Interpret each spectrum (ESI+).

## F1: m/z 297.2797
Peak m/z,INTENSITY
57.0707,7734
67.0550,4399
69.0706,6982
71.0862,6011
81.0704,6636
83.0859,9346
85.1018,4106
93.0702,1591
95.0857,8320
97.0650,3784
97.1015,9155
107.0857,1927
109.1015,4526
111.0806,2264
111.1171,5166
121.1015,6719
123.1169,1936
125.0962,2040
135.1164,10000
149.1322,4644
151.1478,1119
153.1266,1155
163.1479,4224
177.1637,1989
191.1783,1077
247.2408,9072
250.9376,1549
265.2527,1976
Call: The ion is C19H37O2+. Class: Fatty Acyls. Retention 2371 s.
Peak assignments: m/z 265.2527 C18H33O+ (CH4O lost) | m/z 247.2408 C18H31+ (CH6O2 lost) | m/z 163.1479 C12H19+ (C7H18O2 lost) | m/z 153.1266 C10H17O+ (C9H20O lost) | m/z 151.1478 C11H19+ (C8H18O2 lost) | m/z 149.1322 C11H17+ (C8H20O2 lost) | m/z 135.1164 C10H15+ (C9H22O2 lost) | m/z 125.0962 C8H13O+ (C11H24O lost) | m/z 123.1169 C9H15+ (C10H22O2 lost) | m/z 121.1015 C9H13+ (C10H24O2 lost) | m/z 111.1171 C8H15+ (C11H22O2 lost) | m/z 111.0806 C7H11O+ (C12H26O lost) | m/z 109.1015 C8H13+ (C11H24O2 lost) | m/z 107.0857 C8H11+ (C11H26O2 lost) | m/z 97.1015 C7H13+ | m/z 97.0650 C6H9O+ | m/z 95.0857 C7H11+ | m/z 93.0702 C7H9+ | m/z 85.1018 C6H13+ | m/z 83.0859 C6H11+ | m/z 81.0704 C6H9+ | m/z 71.0862 C5H11+ | m/z 69.0706 C5H9+ | m/z 67.0550 C5H7+ | m/z 57.0707 C4H9+

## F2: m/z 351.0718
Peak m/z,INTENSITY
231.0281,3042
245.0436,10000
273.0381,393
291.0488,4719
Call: The ion is C16H15O9+. Retention 2368 s.
Peak assignments: m/z 291.0488 C14H11O7+ (C2H4O2 lost) | m/z 245.0436 C13H9O5+ (C3H6O4 lost) | m/z 231.0281 C12H7O5+ (C4H8O4 lost)

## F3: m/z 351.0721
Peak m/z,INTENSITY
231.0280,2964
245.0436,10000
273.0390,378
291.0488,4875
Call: The ion is C16H15O9+. Retention 2369 s.
Peak assignments: m/z 291.0488 C14H11O7+ (C2H4O2 lost) | m/z 245.0436 C13H9O5+ (C3H6O4 lost) | m/z 231.0280 C12H7O5+ (C4H8O4 lost)

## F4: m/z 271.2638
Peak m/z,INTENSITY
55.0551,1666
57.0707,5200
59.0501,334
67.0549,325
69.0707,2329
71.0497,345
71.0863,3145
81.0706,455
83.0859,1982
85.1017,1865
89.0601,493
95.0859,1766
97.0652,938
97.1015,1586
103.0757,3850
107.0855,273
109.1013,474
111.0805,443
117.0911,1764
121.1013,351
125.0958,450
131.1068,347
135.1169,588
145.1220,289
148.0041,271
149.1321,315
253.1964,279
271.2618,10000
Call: Likely formula C17H34O2 ([M+H]+, ion C17H35O2+). Class: Fatty Acyls. Retention 2366 s.
Peak assignments: m/z 271.2618 C17H35O2+ (precursor) | m/z 149.1321 C11H17+ (C6H18O2 lost) | m/z 145.1220 C8H17O2+ (C9H18 lost) | m/z 135.1169 C10H15+ (C7H20O2 lost) | m/z 131.1068 C7H15O2+ (C10H20 lost) | m/z 125.0958 C8H13O+ (C9H22O lost) | m/z 121.1013 C9H13+ (C8H22O2 lost) | m/z 117.0911 C6H13O2+ (C11H22 lost) | m/z 111.0805 C7H11O+ (C10H24O lost) | m/z 109.1013 C8H13+ (C9H22O2 lost) | m/z 107.0855 C8H11+ (C9H24O2 lost) | m/z 103.0757 C5H11O2+ (C12H24 lost) | m/z 97.1015 C7H13+ (C10H22O2 lost) | m/z 97.0652 C6H9O+ (C11H26O lost) | m/z 95.0859 C7H11+ (C10H24O2 lost) | m/z 85.1017 C6H13+ (C11H22O2 lost) | m/z 83.0859 C6H11+ (C11H24O2 lost) | m/z 81.0706 C6H9+ (C11H26O2 lost) | m/z 71.0863 C5H11+ | m/z 71.0497 C4H7O+ | m/z 69.0707 C5H9+ | m/z 67.0549 C5H7+ | m/z 57.0707 C4H9+ | m/z 55.0551 C4H7+
Chance of each structure for C17H34O2 [M+H]+: Methyl hexadecanoate, CCCCCCCCCCCCCCCC(=O)OC, p=38% | something else, p=62%

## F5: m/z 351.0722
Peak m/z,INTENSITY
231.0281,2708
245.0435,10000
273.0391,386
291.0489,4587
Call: The ion is C16H15O9+. Retention 2371 s.
Peak assignments: m/z 291.0489 C14H11O7+ (C2H4O2 lost) | m/z 245.0435 C13H9O5+ (C3H6O4 lost) | m/z 231.0281 C12H7O5+ (C4H8O4 lost)

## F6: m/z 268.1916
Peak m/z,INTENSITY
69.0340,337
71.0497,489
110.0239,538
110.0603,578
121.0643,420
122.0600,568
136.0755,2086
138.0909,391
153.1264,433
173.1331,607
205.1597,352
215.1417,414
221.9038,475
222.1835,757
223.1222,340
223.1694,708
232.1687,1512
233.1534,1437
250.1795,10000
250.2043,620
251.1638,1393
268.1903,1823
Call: Likely formula C15H25NO3 ([M+H]+, ion C15H26NO3+). Retention 2372 s.
Peak assignments: m/z 268.1903 C15H26NO3+ (precursor) | m/z 251.1638 C15H23O3+ (NH3 lost) | m/z 250.1795 C15H24NO2+ (H2O lost) | m/z 233.1534 C15H21O2+ (H2O + NH3 lost) | m/z 232.1687 C15H22NO+ (2 H2O lost) | m/z 223.1694 C14H23O2+ (CH3NO lost) | m/z 215.1417 C15H19O+ (2 H2O + NH3 lost) | m/z 173.1331 C13H17+ (C2H9NO3 lost) | m/z 153.1264 C10H17O+ (C5H9NO2 lost) | m/z 136.0755 C8H10NO+ (C7H16O2 lost) | m/z 122.0600 C7H8NO+ (C8H18O2 lost) | m/z 121.0643 C8H9O+ (C7H17NO2 lost) | m/z 110.0603 C6H8NO+ (C9H18O2 lost) | m/z 110.0239 C5H4NO2+ (C10H22O lost) | m/z 71.0497 C4H7O+ (C11H19NO2 lost)

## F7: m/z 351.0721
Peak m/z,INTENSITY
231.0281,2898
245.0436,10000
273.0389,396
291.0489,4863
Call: The ion is C16H15O9+. Retention 2374 s.
Peak assignments: m/z 291.0489 C14H11O7+ (C2H4O2 lost) | m/z 245.0436 C13H9O5+ (C3H6O4 lost) | m/z 231.0281 C12H7O5+ (C4H8O4 lost)

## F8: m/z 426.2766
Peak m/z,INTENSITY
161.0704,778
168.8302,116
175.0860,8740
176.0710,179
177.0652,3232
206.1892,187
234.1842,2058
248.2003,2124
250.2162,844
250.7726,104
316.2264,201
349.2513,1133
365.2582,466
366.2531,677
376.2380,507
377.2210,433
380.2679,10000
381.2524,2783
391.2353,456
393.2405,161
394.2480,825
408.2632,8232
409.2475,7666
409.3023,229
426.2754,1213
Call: The ion is C25H36N3O3+. Retention 2373 s.
Peak assignments: m/z 426.2754 C25H36N3O3+ (precursor) | m/z 409.2475 C25H33N2O3+ (NH3 lost) | m/z 408.2632 C25H34N3O2+ (H2O lost) | m/z 394.2480 C24H32N3O2+ (CH4O lost) | m/z 391.2353 C25H31N2O2+ (H2O + NH3 lost) | m/z 381.2524 C24H33N2O2+ (CH3NO lost) | m/z 380.2679 C24H34N3O+ (CH2O2 lost) | m/z 377.2210 C24H29N2O2+ (CH7NO lost) | m/z 376.2380 C24H30N3O+ (CH6O2 lost) | m/z 366.2531 C23H32N3O+ (C2H4O2 lost) | m/z 365.2582 C24H33N2O+ (CH3NO2 lost) | m/z 250.2162 C16H28NO+ (C9H8N2O2 lost) | m/z 248.2003 C16H26NO+ (C9H10N2O2 lost) | m/z 234.1842 C15H24NO+ (C10H12N2O2 lost) | m/z 177.0652 C9H9N2O2+ | m/z 175.0860 C10H11N2O+ | m/z 161.0704 C9H9N2O+

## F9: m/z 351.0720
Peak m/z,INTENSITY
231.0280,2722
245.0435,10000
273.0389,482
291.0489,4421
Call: The ion is C16H15O9+. Retention 2372 s.
Peak assignments: m/z 291.0489 C14H11O7+ (C2H4O2 lost) | m/z 273.0389 C14H9O6+ (C2H6O3 lost) | m/z 245.0435 C13H9O5+ (C3H6O4 lost) | m/z 231.0280 C12H7O5+ (C4H8O4 lost)

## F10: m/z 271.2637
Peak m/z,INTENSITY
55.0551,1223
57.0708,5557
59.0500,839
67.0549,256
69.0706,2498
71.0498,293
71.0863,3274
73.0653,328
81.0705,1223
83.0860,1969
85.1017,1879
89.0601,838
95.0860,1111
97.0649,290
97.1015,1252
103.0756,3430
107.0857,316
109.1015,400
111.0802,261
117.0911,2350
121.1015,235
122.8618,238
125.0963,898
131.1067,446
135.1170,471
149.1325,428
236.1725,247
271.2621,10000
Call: Likely formula C17H34O2 ([M+H]+, ion C17H35O2+). Class: Fatty Acyls. Retention 2367 s.
Peak assignments: m/z 271.2621 C17H35O2+ (precursor) | m/z 149.1325 C11H17+ (C6H18O2 lost) | m/z 135.1170 C10H15+ (C7H20O2 lost) | m/z 131.1067 C7H15O2+ (C10H20 lost) | m/z 125.0963 C8H13O+ (C9H22O lost) | m/z 121.1015 C9H13+ (C8H22O2 lost) | m/z 117.0911 C6H13O2+ (C11H22 lost) | m/z 111.0802 C7H11O+ (C10H24O lost) | m/z 109.1015 C8H13+ (C9H22O2 lost) | m/z 107.0857 C8H11+ (C9H24O2 lost) | m/z 103.0756 C5H11O2+ (C12H24 lost) | m/z 97.1015 C7H13+ (C10H22O2 lost) | m/z 97.0649 C6H9O+ (C11H26O lost) | m/z 95.0860 C7H11+ (C10H24O2 lost) | m/z 85.1017 C6H13+ (C11H22O2 lost) | m/z 83.0860 C6H11+ (C11H24O2 lost) | m/z 81.0705 C6H9+ (C11H26O2 lost) | m/z 73.0653 C4H9O+ (C13H26O lost) | m/z 71.0863 C5H11+ | m/z 71.0498 C4H7O+ | m/z 69.0706 C5H9+ | m/z 67.0549 C5H7+ | m/z 59.0500 C3H7O+ | m/z 57.0708 C4H9+
Chance of each structure for C17H34O2 [M+H]+: Methyl hexadecanoate, CCCCCCCCCCCCCCCC(=O)OC, p=38% | something else, p=62%

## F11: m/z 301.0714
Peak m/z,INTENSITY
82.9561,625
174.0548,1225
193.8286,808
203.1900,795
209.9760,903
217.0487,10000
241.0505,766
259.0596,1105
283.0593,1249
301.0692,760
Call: The ion is C16H13O6+. Retention 2373 s.
Peak assignments: m/z 301.0692 C16H13O6+ (precursor) | m/z 283.0593 C16H11O5+ (H2O lost) | m/z 259.0596 C14H11O5+ (C2H2O lost) | m/z 241.0505 C14H9O4+ (C2H4O2 lost) | m/z 217.0487 C12H9O4+ (C4H4O2 lost)

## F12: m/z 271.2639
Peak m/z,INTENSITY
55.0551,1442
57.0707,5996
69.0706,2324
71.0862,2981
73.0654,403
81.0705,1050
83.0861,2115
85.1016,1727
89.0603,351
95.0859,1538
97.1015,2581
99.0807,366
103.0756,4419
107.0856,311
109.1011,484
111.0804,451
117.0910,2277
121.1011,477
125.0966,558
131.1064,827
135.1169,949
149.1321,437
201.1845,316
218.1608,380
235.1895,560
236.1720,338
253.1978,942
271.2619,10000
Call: Likely formula C17H34O2 ([M+H]+, ion C17H35O2+). Class: Fatty Acyls. Retention 2374 s.
Peak assignments: m/z 271.2619 C17H35O2+ (precursor) | m/z 201.1845 C12H25O2+ (C5H10 lost) | m/z 149.1321 C11H17+ (C6H18O2 lost) | m/z 135.1169 C10H15+ (C7H20O2 lost) | m/z 131.1064 C7H15O2+ (C10H20 lost) | m/z 125.0966 C8H13O+ (C9H22O lost) | m/z 121.1011 C9H13+ (C8H22O2 lost) | m/z 117.0910 C6H13O2+ (C11H22 lost) | m/z 111.0804 C7H11O+ (C10H24O lost) | m/z 109.1011 C8H13+ (C9H22O2 lost) | m/z 107.0856 C8H11+ (C9H24O2 lost) | m/z 103.0756 C5H11O2+ (C12H24 lost) | m/z 99.0807 C6H11O+ (C11H24O lost) | m/z 97.1015 C7H13+ (C10H22O2 lost) | m/z 95.0859 C7H11+ (C10H24O2 lost) | m/z 85.1016 C6H13+ (C11H22O2 lost) | m/z 83.0861 C6H11+ (C11H24O2 lost) | m/z 81.0705 C6H9+ (C11H26O2 lost) | m/z 73.0654 C4H9O+ (C13H26O lost) | m/z 71.0862 C5H11+ | m/z 69.0706 C5H9+ | m/z 57.0707 C4H9+ | m/z 55.0551 C4H7+
Chance of each structure for C17H34O2 [M+H]+: Methyl hexadecanoate, CCCCCCCCCCCCCCCC(=O)OC, p=38% | something else, p=62%

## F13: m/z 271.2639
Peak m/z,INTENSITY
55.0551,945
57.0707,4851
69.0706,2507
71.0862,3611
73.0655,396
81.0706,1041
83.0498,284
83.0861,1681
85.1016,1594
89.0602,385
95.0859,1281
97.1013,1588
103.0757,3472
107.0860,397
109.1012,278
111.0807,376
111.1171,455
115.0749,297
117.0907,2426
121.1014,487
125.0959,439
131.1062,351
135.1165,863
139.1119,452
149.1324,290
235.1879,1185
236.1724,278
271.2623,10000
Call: Likely formula C17H34O2 ([M+H]+, ion C17H35O2+). Class: Fatty Acyls. Retention 2375 s.
Peak assignments: m/z 271.2623 C17H35O2+ (precursor) | m/z 149.1324 C11H17+ (C6H18O2 lost) | m/z 139.1119 C9H15O+ (C8H20O lost) | m/z 135.1165 C10H15+ (C7H20O2 lost) | m/z 131.1062 C7H15O2+ (C10H20 lost) | m/z 125.0959 C8H13O+ (C9H22O lost) | m/z 121.1014 C9H13+ (C8H22O2 lost) | m/z 117.0907 C6H13O2+ (C11H22 lost) | m/z 115.0749 C6H11O2+ (C11H24 lost) | m/z 111.1171 C8H15+ (C9H20O2 lost) | m/z 111.0807 C7H11O+ (C10H24O lost) | m/z 109.1012 C8H13+ (C9H22O2 lost) | m/z 107.0860 C8H11+ (C9H24O2 lost) | m/z 103.0757 C5H11O2+ (C12H24 lost) | m/z 97.1013 C7H13+ (C10H22O2 lost) | m/z 95.0859 C7H11+ (C10H24O2 lost) | m/z 85.1016 C6H13+ (C11H22O2 lost) | m/z 83.0861 C6H11+ (C11H24O2 lost) | m/z 83.0498 C5H7O+ (C12H28O lost) | m/z 81.0706 C6H9+ (C11H26O2 lost) | m/z 73.0655 C4H9O+ (C13H26O lost) | m/z 71.0862 C5H11+ | m/z 69.0706 C5H9+ | m/z 57.0707 C4H9+ | m/z 55.0551 C4H7+
Chance of each structure for C17H34O2 [M+H]+: Methyl hexadecanoate, CCCCCCCCCCCCCCCC(=O)OC, p=38% | something else, p=62%

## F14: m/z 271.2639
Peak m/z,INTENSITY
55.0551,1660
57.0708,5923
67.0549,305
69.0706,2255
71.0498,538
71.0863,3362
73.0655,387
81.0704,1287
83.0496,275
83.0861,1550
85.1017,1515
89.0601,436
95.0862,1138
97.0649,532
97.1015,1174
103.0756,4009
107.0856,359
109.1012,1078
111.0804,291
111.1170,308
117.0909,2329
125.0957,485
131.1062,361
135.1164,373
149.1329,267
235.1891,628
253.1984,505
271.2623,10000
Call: Likely formula C17H34O2 ([M+H]+, ion C17H35O2+). Class: Fatty Acyls. Retention 2369 s.
Peak assignments: m/z 271.2623 C17H35O2+ (precursor) | m/z 149.1329 C11H17+ (C6H18O2 lost) | m/z 135.1164 C10H15+ (C7H20O2 lost) | m/z 131.1062 C7H15O2+ (C10H20 lost) | m/z 125.0957 C8H13O+ (C9H22O lost) | m/z 117.0909 C6H13O2+ (C11H22 lost) | m/z 111.1170 C8H15+ (C9H20O2 lost) | m/z 111.0804 C7H11O+ (C10H24O lost) | m/z 109.1012 C8H13+ (C9H22O2 lost) | m/z 107.0856 C8H11+ (C9H24O2 lost) | m/z 103.0756 C5H11O2+ (C12H24 lost) | m/z 97.1015 C7H13+ (C10H22O2 lost) | m/z 97.0649 C6H9O+ (C11H26O lost) | m/z 95.0862 C7H11+ (C10H24O2 lost) | m/z 85.1017 C6H13+ (C11H22O2 lost) | m/z 83.0861 C6H11+ (C11H24O2 lost) | m/z 83.0496 C5H7O+ (C12H28O lost) | m/z 81.0704 C6H9+ (C11H26O2 lost) | m/z 73.0655 C4H9O+ (C13H26O lost) | m/z 71.0863 C5H11+ | m/z 71.0498 C4H7O+ | m/z 69.0706 C5H9+ | m/z 67.0549 C5H7+ | m/z 57.0708 C4H9+ | m/z 55.0551 C4H7+
Chance of each structure for C17H34O2 [M+H]+: Methyl hexadecanoate, CCCCCCCCCCCCCCCC(=O)OC, p=38% | something else, p=62%

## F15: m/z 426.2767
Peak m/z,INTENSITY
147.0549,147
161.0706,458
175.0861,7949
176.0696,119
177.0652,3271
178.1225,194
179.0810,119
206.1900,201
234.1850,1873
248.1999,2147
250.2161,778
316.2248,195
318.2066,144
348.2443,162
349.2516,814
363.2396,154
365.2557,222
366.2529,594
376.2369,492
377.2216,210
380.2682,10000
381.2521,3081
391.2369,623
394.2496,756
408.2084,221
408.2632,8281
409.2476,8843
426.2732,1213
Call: The ion is C25H36N3O3+. Retention 2369 s.
Peak assignments: m/z 426.2732 C25H36N3O3+ (precursor) | m/z 409.2476 C25H33N2O3+ (NH3 lost) | m/z 408.2632 C25H34N3O2+ (H2O lost) | m/z 394.2496 C24H32N3O2+ (CH4O lost) | m/z 391.2369 C25H31N2O2+ (H2O + NH3 lost) | m/z 381.2521 C24H33N2O2+ (CH3NO lost) | m/z 380.2682 C24H34N3O+ (CH2O2 lost) | m/z 376.2369 C24H30N3O+ (CH6O2 lost) | m/z 366.2529 C23H32N3O+ (C2H4O2 lost) | m/z 250.2161 C16H28NO+ (C9H8N2O2 lost) | m/z 248.1999 C16H26NO+ (C9H10N2O2 lost) | m/z 234.1850 C15H24NO+ (C10H12N2O2 lost) | m/z 177.0652 C9H9N2O2+ | m/z 175.0861 C10H11N2O+ | m/z 161.0706 C9H9N2O+

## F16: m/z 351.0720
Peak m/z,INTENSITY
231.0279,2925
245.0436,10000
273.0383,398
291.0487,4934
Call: The ion is C16H15O9+. Retention 2366 s.
Peak assignments: m/z 291.0487 C14H11O7+ (C2H4O2 lost) | m/z 245.0436 C13H9O5+ (C3H6O4 lost) | m/z 231.0279 C12H7O5+ (C4H8O4 lost)

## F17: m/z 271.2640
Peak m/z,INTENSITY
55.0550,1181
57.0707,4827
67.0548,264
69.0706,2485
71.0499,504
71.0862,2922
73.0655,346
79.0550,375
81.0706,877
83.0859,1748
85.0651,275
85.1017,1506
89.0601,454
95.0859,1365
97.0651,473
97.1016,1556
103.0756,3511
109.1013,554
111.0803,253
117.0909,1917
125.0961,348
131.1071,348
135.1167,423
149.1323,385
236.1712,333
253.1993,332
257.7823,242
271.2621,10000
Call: Likely formula C17H34O2 ([M+H]+, ion C17H35O2+). Class: Fatty Acyls. Retention 2370 s.
Peak assignments: m/z 271.2621 C17H35O2+ (precursor) | m/z 149.1323 C11H17+ (C6H18O2 lost) | m/z 135.1167 C10H15+ (C7H20O2 lost) | m/z 131.1071 C7H15O2+ (C10H20 lost) | m/z 125.0961 C8H13O+ (C9H22O lost) | m/z 117.0909 C6H13O2+ (C11H22 lost) | m/z 111.0803 C7H11O+ (C10H24O lost) | m/z 109.1013 C8H13+ (C9H22O2 lost) | m/z 103.0756 C5H11O2+ (C12H24 lost) | m/z 97.1016 C7H13+ (C10H22O2 lost) | m/z 97.0651 C6H9O+ (C11H26O lost) | m/z 95.0859 C7H11+ (C10H24O2 lost) | m/z 85.1017 C6H13+ (C11H22O2 lost) | m/z 85.0651 C5H9O+ (C12H26O lost) | m/z 83.0859 C6H11+ (C11H24O2 lost) | m/z 81.0706 C6H9+ (C11H26O2 lost) | m/z 79.0550 C6H7+ (C11H28O2 lost) | m/z 73.0655 C4H9O+ (C13H26O lost) | m/z 71.0862 C5H11+ | m/z 71.0499 C4H7O+ | m/z 69.0706 C5H9+ | m/z 67.0548 C5H7+ | m/z 57.0707 C4H9+ | m/z 55.0550 C4H7+
Chance of each structure for C17H34O2 [M+H]+: Methyl hexadecanoate, CCCCCCCCCCCCCCCC(=O)OC, p=38% | something else, p=62%

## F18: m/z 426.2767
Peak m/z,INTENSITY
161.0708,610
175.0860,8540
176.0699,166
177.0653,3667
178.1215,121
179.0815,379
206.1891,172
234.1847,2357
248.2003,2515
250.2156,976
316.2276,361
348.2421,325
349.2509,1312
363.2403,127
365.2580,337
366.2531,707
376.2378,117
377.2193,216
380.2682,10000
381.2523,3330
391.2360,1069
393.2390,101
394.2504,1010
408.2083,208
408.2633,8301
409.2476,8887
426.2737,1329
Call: The ion is C25H36N3O3+. Retention 2370 s.
Peak assignments: m/z 426.2737 C25H36N3O3+ (precursor) | m/z 409.2476 C25H33N2O3+ (NH3 lost) | m/z 408.2633 C25H34N3O2+ (H2O lost) | m/z 394.2504 C24H32N3O2+ (CH4O lost) | m/z 391.2360 C25H31N2O2+ (H2O + NH3 lost) | m/z 381.2523 C24H33N2O2+ (CH3NO lost) | m/z 380.2682 C24H34N3O+ (CH2O2 lost) | m/z 366.2531 C23H32N3O+ (C2H4O2 lost) | m/z 250.2156 C16H28NO+ (C9H8N2O2 lost) | m/z 248.2003 C16H26NO+ (C9H10N2O2 lost) | m/z 234.1847 C15H24NO+ (C10H12N2O2 lost) | m/z 177.0653 C9H9N2O2+ | m/z 175.0860 C10H11N2O+ | m/z 161.0708 C9H9N2O+

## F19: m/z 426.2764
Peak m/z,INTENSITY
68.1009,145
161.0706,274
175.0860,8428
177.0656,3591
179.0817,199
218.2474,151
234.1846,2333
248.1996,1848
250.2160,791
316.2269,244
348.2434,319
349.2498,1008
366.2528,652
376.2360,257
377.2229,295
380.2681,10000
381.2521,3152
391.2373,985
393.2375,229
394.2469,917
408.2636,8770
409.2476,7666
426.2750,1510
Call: The ion is C25H36N3O3+. Retention 2367 s.
Peak assignments: m/z 426.2750 C25H36N3O3+ (precursor) | m/z 409.2476 C25H33N2O3+ (NH3 lost) | m/z 408.2636 C25H34N3O2+ (H2O lost) | m/z 394.2469 C24H32N3O2+ (CH4O lost) | m/z 391.2373 C25H31N2O2+ (H2O + NH3 lost) | m/z 381.2521 C24H33N2O2+ (CH3NO lost) | m/z 380.2681 C24H34N3O+ (CH2O2 lost) | m/z 366.2528 C23H32N3O+ (C2H4O2 lost) | m/z 250.2160 C16H28NO+ (C9H8N2O2 lost) | m/z 248.1996 C16H26NO+ (C9H10N2O2 lost) | m/z 234.1846 C15H24NO+ (C10H12N2O2 lost) | m/z 177.0656 C9H9N2O2+ | m/z 175.0860 C10H11N2O+

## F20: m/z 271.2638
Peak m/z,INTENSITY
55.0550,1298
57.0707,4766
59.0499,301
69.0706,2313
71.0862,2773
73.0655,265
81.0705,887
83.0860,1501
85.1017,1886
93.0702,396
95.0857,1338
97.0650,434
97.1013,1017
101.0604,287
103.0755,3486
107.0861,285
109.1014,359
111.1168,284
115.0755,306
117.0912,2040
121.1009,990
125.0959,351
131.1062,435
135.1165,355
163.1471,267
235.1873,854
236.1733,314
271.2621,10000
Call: Likely formula C17H34O2 ([M+H]+, ion C17H35O2+). Class: Fatty Acyls. Retention 2372 s.
Peak assignments: m/z 271.2621 C17H35O2+ (precursor) | m/z 135.1165 C10H15+ (C7H20O2 lost) | m/z 131.1062 C7H15O2+ (C10H20 lost) | m/z 125.0959 C8H13O+ (C9H22O lost) | m/z 121.1009 C9H13+ (C8H22O2 lost) | m/z 117.0912 C6H13O2+ (C11H22 lost) | m/z 115.0755 C6H11O2+ (C11H24 lost) | m/z 111.1168 C8H15+ (C9H20O2 lost) | m/z 109.1014 C8H13+ (C9H22O2 lost) | m/z 107.0861 C8H11+ (C9H24O2 lost) | m/z 103.0755 C5H11O2+ (C12H24 lost) | m/z 101.0604 C5H9O2+ (C12H26 lost) | m/z 97.1013 C7H13+ (C10H22O2 lost) | m/z 97.0650 C6H9O+ (C11H26O lost) | m/z 95.0857 C7H11+ (C10H24O2 lost) | m/z 93.0702 C7H9+ (C10H26O2 lost) | m/z 85.1017 C6H13+ (C11H22O2 lost) | m/z 83.0860 C6H11+ (C11H24O2 lost) | m/z 81.0705 C6H9+ (C11H26O2 lost) | m/z 73.0655 C4H9O+ (C13H26O lost) | m/z 71.0862 C5H11+ | m/z 69.0706 C5H9+ | m/z 59.0499 C3H7O+ | m/z 57.0707 C4H9+ | m/z 55.0550 C4H7+
Chance of each structure for C17H34O2 [M+H]+: Methyl hexadecanoate, CCCCCCCCCCCCCCCC(=O)OC, p=38% | something else, p=62%

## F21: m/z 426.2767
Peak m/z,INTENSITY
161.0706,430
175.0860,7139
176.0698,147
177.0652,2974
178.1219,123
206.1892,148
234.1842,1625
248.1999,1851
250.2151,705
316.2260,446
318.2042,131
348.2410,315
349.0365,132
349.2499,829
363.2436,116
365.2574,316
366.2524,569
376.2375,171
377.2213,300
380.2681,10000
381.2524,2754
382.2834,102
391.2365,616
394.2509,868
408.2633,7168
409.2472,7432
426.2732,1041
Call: The ion is C25H36N3O3+. Retention 2372 s.
Peak assignments: m/z 426.2732 C25H36N3O3+ (precursor) | m/z 409.2472 C25H33N2O3+ (NH3 lost) | m/z 408.2633 C25H34N3O2+ (H2O lost) | m/z 391.2365 C25H31N2O2+ (H2O + NH3 lost) | m/z 381.2524 C24H33N2O2+ (CH3NO lost) | m/z 380.2681 C24H34N3O+ (CH2O2 lost) | m/z 366.2524 C23H32N3O+ (C2H4O2 lost) | m/z 316.2260 C20H30NO2+ (C5H6N2O lost) | m/z 250.2151 C16H28NO+ (C9H8N2O2 lost) | m/z 248.1999 C16H26NO+ (C9H10N2O2 lost) | m/z 234.1842 C15H24NO+ (C10H12N2O2 lost) | m/z 177.0652 C9H9N2O2+ | m/z 175.0860 C10H11N2O+ | m/z 161.0706 C9H9N2O+

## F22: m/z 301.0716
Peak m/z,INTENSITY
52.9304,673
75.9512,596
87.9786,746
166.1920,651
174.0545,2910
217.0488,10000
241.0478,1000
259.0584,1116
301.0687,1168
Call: The ion is C16H13O6+. Retention 2375 s.
Peak assignments: m/z 301.0687 C16H13O6+ (precursor) | m/z 259.0584 C14H11O5+ (C2H2O lost) | m/z 241.0478 C14H9O4+ (C2H4O2 lost) | m/z 217.0488 C12H9O4+ (C4H4O2 lost)

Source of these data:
Organism or sample type: Streptomyces coelicolor
Mass spectrometer: Diones UltiMate 3000
Preparation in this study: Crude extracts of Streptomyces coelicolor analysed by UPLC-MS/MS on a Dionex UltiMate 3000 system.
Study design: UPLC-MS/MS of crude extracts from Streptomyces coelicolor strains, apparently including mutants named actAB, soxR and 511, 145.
Study: Streptomyces data August 2019
Keywords: Streptomyces
MassIVE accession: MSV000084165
